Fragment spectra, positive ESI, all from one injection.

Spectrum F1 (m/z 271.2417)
81.070=31 C6H9+;
95.085=32 C7H11+;
105.070=15 C8H9+;
107.085=21 C8H11+;
109.101=33 C8H13+;
119.085=22 C9H11+;
121.101=35 C9H13+;
123.117=16 C9H15+;
135.116=16 C10H15+;
147.117=19 C11H15+;
149.132=24 C11H17+;
159.117=21 C12H15+;
161.133=34 C12H17+;
163.148=19 C12H19+;
175.148=23 C13H19+;
215.180=26 C16H23+;
253.195=17;
271.241=100 precursor
Ion formula C20H31+; adduct and structure open. RT 5.2 min.

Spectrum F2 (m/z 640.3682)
99.044=5 C5H7O2+;
145.101=6 C11H13+;
147.117=9 C11H15+;
159.117=10 C12H15+;
161.132=7 C12H17+;
173.133=7 C13H17+;
255.210=100 C19H27+;
256.215=7;
273.221=24 C19H29O+;
411.290=5 C27H39O3+;
429.298=6 C27H41O4+;
449.254=21 C25H37O7+
Ion C33H54NO11+, likely [M+NH4]+ of C33H50O11; structure open. Likely class: Steroids and steroid derivatives. RT 5.4 min.

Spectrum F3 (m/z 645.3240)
199.021=8 C6H8NaO6+;
253.066=6;
451.282=14 C27H40NaO4+;
469.292=100 C27H42NaO5+;
470.294=13;
645.322=22 precursor
Ion C33H50NaO11+, likely [M+Na]+ of C33H50O11; structure open. Likely class: Steroids and steroid derivatives. RT 5.4 min.

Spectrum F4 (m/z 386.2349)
59.048=4;
63.020=4;
81.070=17 C6H9+;
88.040=4 C3H6NO2+;
95.086=8 C7H11+;
115.087=6;
118.032=6 C4H8NOS+;
121.101=7 C9H13+;
122.027=100 C3H8NO2S+;
123.117=8 C9H15+;
130.050=26 C5H8NO3+;
146.026=8 C5H8NO2S+;
161.132=5 C12H17+;
164.037=81 C5H10NO3S+
Ion C20H36NO4S+, likely [M+H]+ of C20H35NO4S; structure open. Likely class: Prenol lipids. RT 5.4 min.
Structure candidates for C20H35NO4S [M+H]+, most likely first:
- CC(=O)NC(CSCC=C(C)CCC=C(C)CCCC(C)(C)O)C(=O)O (in silico) (14%)
- not listed (86%)

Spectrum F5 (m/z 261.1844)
55.055=14 C4H7+;
81.070=34 C6H9+;
93.070=23 C7H9+;
95.086=31 C7H11+;
105.070=42 C8H9+;
107.086=34 C8H11+;
109.102=24 C8H13+;
119.086=68 C9H11+;
121.101=38 C9H13+;
133.101=19 C10H13+;
145.101=27 C11H13+;
147.117=74 C11H15+;
159.117=19 C12H15+;
161.132=16 C12H17+;
173.132=14 C13H17+;
201.163=26 C15H21+;
225.164=15 C17H21+;
261.185=100 precursor
Formula only (level 4): ion C17H25O2+; adduct uncertain. RT 5.2 min.

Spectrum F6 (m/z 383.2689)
69.070=2 C5H9+;
81.070=3 C6H9+;
85.029=4 C4H5O2+;
95.086=3 C7H11+;
109.076=3 C6H9N2+;
109.101=2 C8H13+;
114.066=4;
135.091=13 C8H11N2+;
159.116=2;
196.858=2;
243.836=2;
283.179=3;
347.248=11 C24H31N2+;
357.892=2;
365.258=46 C24H33N2O+;
366.258=2;
383.269=100 precursor
Ion formula C24H35N2O2+; adduct and structure open. Likely class: Steroids and steroid derivatives. RT 5.5 min.

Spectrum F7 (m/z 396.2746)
60.081=27 C3H10N+;
71.086=10 C5H11+;
81.070=5 C6H9+;
85.028=100 C4H5O2+;
93.070=6 C7H9+;
99.080=10 C6H11O+;
133.101=8 C10H13+;
137.096=8 C9H13O+;
144.102=7 C7H14NO2+;
151.112=7 C10H15O+;
189.163=7 C14H21+;
191.143=21 C13H19O+;
193.159=6 C13H21O+;
235.170=26 C15H23O2+;
253.179=14 C15H25O3+;
337.201=66 C19H29O5+;
338.206=7;
396.275=99 precursor
Fragments are those of a acylcarnitine. Mass fits CAR 15:3;O, C22H37NO5, as [M+H]+. RT 5.2 min.

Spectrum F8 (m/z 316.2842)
60.045=100 C2H6NO+;
67.055=12 C5H7+;
81.070=9 C6H9+;
83.086=3;
85.029=12 C4H5O2+;
95.085=7 C7H11+;
109.101=4;
121.101=3;
123.117=3;
149.060=13;
150.063=4;
232.927=6;
250.252=4;
250.939=6;
256.264=9 C16H34NO+;
278.247=3;
280.263=33 C18H34NO+;
299.200=8
Ion C18H38NO3+, likely [M+H]+ of C18H37NO3; structure open. RT 5.1 min.
Structure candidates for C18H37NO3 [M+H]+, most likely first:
- Prosopine, CC(O)CCCCCCCCCCC1CCC(O)C(CO)N1 (14%)
- 2-(hydroxymethyl)-5-tridecylpyrrolidine-3,4-diol, CCCCCCCCCCCCCC1NC(CO)C(O)C1O (4%)
- not listed (82%)

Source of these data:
Sample origin: Homo sapiens
MS platform: Q Exactive
Study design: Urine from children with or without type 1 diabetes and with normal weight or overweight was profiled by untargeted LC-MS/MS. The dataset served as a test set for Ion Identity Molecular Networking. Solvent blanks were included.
Material: urine
Method: C18 RP-UHPLC, positive mode, Q Exactive
Title: IIN - Seed Urine Data
Accession: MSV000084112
